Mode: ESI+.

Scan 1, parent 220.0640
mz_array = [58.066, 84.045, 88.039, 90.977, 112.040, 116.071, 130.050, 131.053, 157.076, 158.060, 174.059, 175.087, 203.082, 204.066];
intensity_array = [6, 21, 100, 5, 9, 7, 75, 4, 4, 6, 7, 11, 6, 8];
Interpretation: Ion C8H14NO4S+, likely [M+H]+ of C8H13NO4S; structure open. Retention time: 26 s.
Ranked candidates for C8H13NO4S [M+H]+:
  N-acetyl-S-(1Z)-propenyl-cysteine-sulfoxide, CC=CS(=O)CC(NC(C)=O)C(=O)O, p=0.19
  something else, p=0.81
Peak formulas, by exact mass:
  m/z 58.066 C3H8N+
  m/z 84.045 C4H6NO+
  m/z 88.039 C3H6NO2+
  m/z 112.040 C5H6NO2+
  m/z 116.071 C5H10NO2+
  m/z 130.050 C5H8NO3+
  m/z 174.059 C7H12NO2S+

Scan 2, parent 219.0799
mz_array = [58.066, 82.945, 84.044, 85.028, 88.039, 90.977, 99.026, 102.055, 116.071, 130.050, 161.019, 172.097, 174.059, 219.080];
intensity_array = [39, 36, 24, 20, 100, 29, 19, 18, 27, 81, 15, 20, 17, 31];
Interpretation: Ion C8H15N2O3S+, likely [M+H]+ of C8H14N2O3S; structure open. Retention time: 28 s.
Peak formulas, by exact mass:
  m/z 58.066 C3H8N+
  m/z 84.044 C4H6NO+
  m/z 85.028 C4H5O2+
  m/z 88.039 C3H6NO2+
  m/z 99.026 C5H7S+
  m/z 102.055 C4H8NO2+
  m/z 116.071 C5H10NO2+
  m/z 130.050 C5H8NO3+
  m/z 172.097 C8H14NO3+
  m/z 174.059 C7H12NO2S+
  m/z 219.080 precursor

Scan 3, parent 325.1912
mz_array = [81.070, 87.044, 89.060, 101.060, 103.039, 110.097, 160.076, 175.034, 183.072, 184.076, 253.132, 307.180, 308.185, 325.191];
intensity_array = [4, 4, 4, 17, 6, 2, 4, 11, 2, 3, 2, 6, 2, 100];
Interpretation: The ion is C20H25N2O2+. Retention time: 145 s.
Peak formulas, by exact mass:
  m/z 81.070 C6H9+
  m/z 87.044 C4H7O2+
  m/z 101.060 C5H9O2+
  m/z 110.097 C7H12N+
  m/z 160.076 C10H10NO+
  m/z 184.076 C12H10NO+
  m/z 307.180 C20H23N2O+
  m/z 325.191 precursor

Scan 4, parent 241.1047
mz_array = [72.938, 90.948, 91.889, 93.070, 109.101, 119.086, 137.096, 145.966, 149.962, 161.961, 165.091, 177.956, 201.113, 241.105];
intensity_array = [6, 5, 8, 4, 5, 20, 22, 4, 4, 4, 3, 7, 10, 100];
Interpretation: Ion C10H18NaO5+, likely [M+Na]+ of C10H18O5; structure open. This ion alone may not settle the call. Retention time: 165 s.
Peak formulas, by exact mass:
  m/z 93.070 C7H9+
  m/z 109.101 C8H13+
  m/z 119.086 C9H11+
  m/z 137.096 C9H13O+
  m/z 165.091 C10H13O2+
  m/z 201.113 C10H17O4+
  m/z 241.105 precursor

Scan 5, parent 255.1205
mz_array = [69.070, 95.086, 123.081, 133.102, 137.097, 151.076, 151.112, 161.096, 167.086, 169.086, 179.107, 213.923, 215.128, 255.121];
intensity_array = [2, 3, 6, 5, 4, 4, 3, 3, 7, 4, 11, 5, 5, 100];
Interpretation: Ion C11H20NaO5+, likely [M+Na]+ of C11H20O5; structure open. This ion alone may not settle the call. Retention time: 178 s.
Peak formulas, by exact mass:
  m/z 69.070 C5H9+
  m/z 95.086 C7H11+
  m/z 123.081 C8H11O+
  m/z 133.102 C10H13+
  m/z 137.097 C9H13O+
  m/z 151.076 C9H11O2+
  m/z 151.112 C10H15O+
  m/z 161.096 C11H13O+
  m/z 169.086 C9H13O3+
  m/z 179.107 C11H15O2+
  m/z 215.128 C11H19O4+
  m/z 255.121 precursor

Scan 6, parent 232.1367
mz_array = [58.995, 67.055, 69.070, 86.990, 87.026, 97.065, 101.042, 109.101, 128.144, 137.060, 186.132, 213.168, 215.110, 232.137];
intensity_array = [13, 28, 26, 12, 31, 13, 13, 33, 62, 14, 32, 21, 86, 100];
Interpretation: Ion C11H22NO2S+, likely [M+H]+ of C11H21NO2S; structure open. Class: Carboxylic acids and derivatives. Retention time: 211 s.
Ranked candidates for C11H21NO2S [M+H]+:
  2-heptyl-1,3-thiazolidine-4-carboxylic acid, CCCCCCCC1NC(C(=O)O)CS1, p=0.48
  something else, p=0.52
Peak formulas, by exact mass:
  m/z 58.995 C2H3S+
  m/z 67.055 C5H7+
  m/z 69.070 C5H9+
  m/z 86.990 C3H3OS+
  m/z 87.026 C4H7S+
  m/z 97.065 C6H9O+
  m/z 101.042 C5H9S+
  m/z 109.101 C8H13+
  m/z 128.144 C8H18N+
  m/z 186.132 C10H20NS+
  m/z 215.110 C11H19O2S+
  m/z 232.137 precursor

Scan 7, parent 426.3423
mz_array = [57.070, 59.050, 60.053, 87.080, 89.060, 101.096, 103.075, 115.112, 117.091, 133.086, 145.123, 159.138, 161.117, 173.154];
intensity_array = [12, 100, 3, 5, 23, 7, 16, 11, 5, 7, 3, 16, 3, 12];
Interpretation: Ion C21H48NO7+, likely [M+NH4]+ of C21H44O7; structure open. Class: Organooxygen compounds. Retention time: 281 s.
Peak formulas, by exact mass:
  m/z 57.070 C4H9+
  m/z 59.050 C3H7O+
  m/z 87.080 C5H11O+
  m/z 89.060 C4H9O2+
  m/z 101.096 C6H13O+
  m/z 103.075 C5H11O2+
  m/z 115.112 C7H15O+
  m/z 117.091 C6H13O2+
  m/z 133.086 C6H13O3+
  m/z 159.138 C9H19O2+
  m/z 173.154 C10H21O2+

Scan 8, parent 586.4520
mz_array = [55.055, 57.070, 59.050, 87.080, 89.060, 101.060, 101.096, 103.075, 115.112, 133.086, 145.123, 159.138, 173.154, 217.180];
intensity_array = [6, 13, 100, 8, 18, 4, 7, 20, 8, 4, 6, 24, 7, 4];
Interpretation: Ion C29H64NO10+, likely [M+NH4]+ of C29H60O10; structure open. Class: Organooxygen compounds. Retention time: 309 s.
Peak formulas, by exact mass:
  m/z 55.055 C4H7+
  m/z 57.070 C4H9+
  m/z 59.050 C3H7O+
  m/z 87.080 C5H11O+
  m/z 89.060 C4H9O2+
  m/z 101.060 C5H9O2+
  m/z 101.096 C6H13O+
  m/z 103.075 C5H11O2+
  m/z 115.112 C7H15O+
  m/z 145.123 C8H17O2+
  m/z 159.138 C9H19O2+
  m/z 173.154 C10H21O2+
  m/z 217.180 C12H25O3+

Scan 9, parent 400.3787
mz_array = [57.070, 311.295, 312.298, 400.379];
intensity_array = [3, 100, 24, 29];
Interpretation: The ion is C24H50NO3+. Retention time: 379 s.
Ranked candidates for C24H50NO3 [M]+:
  2-hydroxyethyl-dimethyl-(2-octadecanoyloxyethyl)azanium, CCCCCCCCCCCCCCCCCC(=O)OCC[N+](C)(C)CCO, p=0.42
  something else, p=0.58
Peak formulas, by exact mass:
  m/z 311.295 C20H39O2+
  m/z 400.379 precursor

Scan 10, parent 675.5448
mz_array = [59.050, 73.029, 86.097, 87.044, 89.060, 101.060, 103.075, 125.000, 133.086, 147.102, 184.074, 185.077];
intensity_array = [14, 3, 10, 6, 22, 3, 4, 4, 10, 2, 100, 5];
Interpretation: Fragments are those of a sphingomyelin. Mass fits SM 32:1;O2, C37H75N2O6P, as [M+H]+. Sum composition; the individual chains are not resolved. Retention time: 384 s.
Peak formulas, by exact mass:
  m/z 59.050 C3H7O+
  m/z 86.097 C5H12N+
  m/z 87.044 C4H7O2+
  m/z 125.000 C2H6O4P+
  m/z 184.074 C5H15NO4P+

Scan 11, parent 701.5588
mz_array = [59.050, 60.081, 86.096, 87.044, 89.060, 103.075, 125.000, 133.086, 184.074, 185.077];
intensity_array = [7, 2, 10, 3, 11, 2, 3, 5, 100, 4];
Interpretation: Level 3: SM 34:2;O2 | C39H77N2O6P | [M+H]+. Retention time: 404 s.
Peak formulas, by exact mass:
  m/z 59.050 C3H7O+
  m/z 86.096 C5H12N+
  m/z 184.074 C5H15NO4P+

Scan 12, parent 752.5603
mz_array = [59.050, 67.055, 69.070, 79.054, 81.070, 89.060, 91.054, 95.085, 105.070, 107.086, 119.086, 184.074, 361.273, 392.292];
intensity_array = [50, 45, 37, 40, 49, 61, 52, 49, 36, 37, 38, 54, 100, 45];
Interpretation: The ion is C43H79NO7P+. Class: Glycerophospholipids. Retention time: 422 s.
Peak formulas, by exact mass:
  m/z 59.050 C3H7O+
  m/z 67.055 C5H7+
  m/z 69.070 C5H9+
  m/z 79.054 C6H7+
  m/z 81.070 C6H9+
  m/z 91.054 C7H7+
  m/z 95.085 C7H11+
  m/z 105.070 C8H9+
  m/z 107.086 C8H11+
  m/z 119.086 C9H11+
  m/z 184.074 C5H15NO4P+
  m/z 361.273 C23H37O3+
  m/z 392.292 C20H43NO4P+

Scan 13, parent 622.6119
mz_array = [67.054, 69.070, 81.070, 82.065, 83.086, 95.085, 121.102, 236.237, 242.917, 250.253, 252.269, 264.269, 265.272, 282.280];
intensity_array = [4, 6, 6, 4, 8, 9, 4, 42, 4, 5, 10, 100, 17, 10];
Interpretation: Fragments are those of a ceramide. Mass fits Cer 40:1;O2, C40H79NO3, as [M+H]+. Retention time: 459 s.
Peak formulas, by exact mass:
  m/z 67.054 C5H7+
  m/z 69.070 C5H9+
  m/z 81.070 C6H9+
  m/z 82.065 C5H8N+
  m/z 83.086 C6H11+
  m/z 95.085 C7H11+
  m/z 121.102 C9H13+
  m/z 236.237 C16H30N+
  m/z 250.253 C17H32N+
  m/z 252.269 C17H34N+
  m/z 264.269 C18H34N+
  m/z 282.280 C18H36NO+

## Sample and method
Sample origin: Homo sapiens
MS platform: Q Exactive
Study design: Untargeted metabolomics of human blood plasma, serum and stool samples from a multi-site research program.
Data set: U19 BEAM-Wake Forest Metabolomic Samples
